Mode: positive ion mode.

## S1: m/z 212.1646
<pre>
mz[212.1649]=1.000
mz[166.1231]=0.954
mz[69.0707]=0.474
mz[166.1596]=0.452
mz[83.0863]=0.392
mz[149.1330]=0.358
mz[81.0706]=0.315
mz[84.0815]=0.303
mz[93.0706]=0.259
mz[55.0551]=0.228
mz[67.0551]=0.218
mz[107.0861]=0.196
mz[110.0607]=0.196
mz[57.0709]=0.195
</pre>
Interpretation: Ion formula C12H22NO2+; adduct and structure open. Elutes at 153 s.
Fragment ions: 55.0551 C4H7+ loss of C8H15NO2 | 57.0709 C4H9+ loss of C8H13NO2 | 67.0551 C5H7+ loss of C7H15NO2 | 69.0707 C5H9+ loss of C7H13NO2 | 81.0706 C6H9+ loss of C6H13NO2 | 83.0863 C6H11+ loss of C6H11NO2 | 84.0815 C5H10N+ loss of C7H12O2 | 93.0706 C7H9+ loss of C5H13NO2 | 107.0861 C8H11+ loss of C4H11NO2 | 110.0607 C6H8NO+ loss of C6H14O | 149.1330 C11H17+ loss of CH5NO2 | 166.1231 C10H16NO+ loss of C2H6O | 166.1596 C11H20N+ loss of CH2O2 | 212.1649 C12H22NO2+ (precursor)

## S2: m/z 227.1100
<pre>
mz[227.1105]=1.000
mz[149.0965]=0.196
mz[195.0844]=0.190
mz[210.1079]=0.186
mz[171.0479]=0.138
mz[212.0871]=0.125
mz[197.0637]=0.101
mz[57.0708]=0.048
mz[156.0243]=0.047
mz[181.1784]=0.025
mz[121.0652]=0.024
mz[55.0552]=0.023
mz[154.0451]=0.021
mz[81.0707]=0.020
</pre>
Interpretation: C12H19O2S+; most likely C12H18O2S as [M+H]+. No structure assigned. Elutes at 156 s.
Fragment ions: 55.0552 C4H7+ loss of C8H12O2S | 57.0708 C4H9+ loss of C8H10O2S | 81.0707 C6H9+ loss of C6H10O2S | 121.0652 C8H9O+ loss of C4H10OS | 149.0965 C10H13O+ loss of C2H6OS | 154.0451 C8H10OS+• | 156.0243 C7H8O2S+• | 171.0479 C8H11O2S+ loss of C4H8 | 195.0844 C11H15OS+ loss of CH4O | 197.0637 C10H13O2S+ loss of C2H6 | 210.1079 C12H18OS+• | 212.0871 C11H16O2S+• | 227.1105 C12H19O2S+ (precursor)

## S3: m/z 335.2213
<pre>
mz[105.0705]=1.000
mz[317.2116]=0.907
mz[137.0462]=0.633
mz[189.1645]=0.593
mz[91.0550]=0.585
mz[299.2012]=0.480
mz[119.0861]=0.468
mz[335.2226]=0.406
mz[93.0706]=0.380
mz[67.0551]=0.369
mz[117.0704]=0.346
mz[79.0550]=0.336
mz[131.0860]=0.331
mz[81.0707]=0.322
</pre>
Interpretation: Ion formula C20H31O4+; adduct and structure open. Elutes at 161 s.
Fragment ions: 67.0551 C5H7+ | 79.0550 C6H7+ | 81.0707 C6H9+ | 91.0550 C7H7+ | 93.0706 C7H9+ | 105.0705 C8H9+ | 117.0704 C9H9+ | 119.0861 C9H11+ | 131.0860 C10H11+ | 189.1645 C14H21+ loss of C6H10O4 | 299.2012 C20H27O2+ loss of 2 H2O | 317.2116 C20H29O3+ loss of H2O | 335.2226 C20H31O4+ (precursor)
Candidates for C20H32O5 [M+H-H2O]+, with the chance of each: PGI2, CCCCCC(O)C=CC1C(O)CC2OC(=CCCCC(=O)O)CC21 20% | Prostaglandin H2, CCCCCC(O)C=CC1C2CC(OO2)C1CC=CCCCC(=O)O 3% | other 77%

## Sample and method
Organism or sample type: Mus musculus
Mass spectrometer: Q Exactive Plus
Preparation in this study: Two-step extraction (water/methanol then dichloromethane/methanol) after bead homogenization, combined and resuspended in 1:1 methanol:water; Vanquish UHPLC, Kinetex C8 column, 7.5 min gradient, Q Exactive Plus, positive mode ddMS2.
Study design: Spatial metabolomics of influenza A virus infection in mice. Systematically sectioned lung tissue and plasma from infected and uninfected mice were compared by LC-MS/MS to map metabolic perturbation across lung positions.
Health: healthy
Material: lung tissue
Latitude and longitude as deposited: 35.19 N, 97.44 W
Method: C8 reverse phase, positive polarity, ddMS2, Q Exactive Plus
Treatment: uninfected control
Extract: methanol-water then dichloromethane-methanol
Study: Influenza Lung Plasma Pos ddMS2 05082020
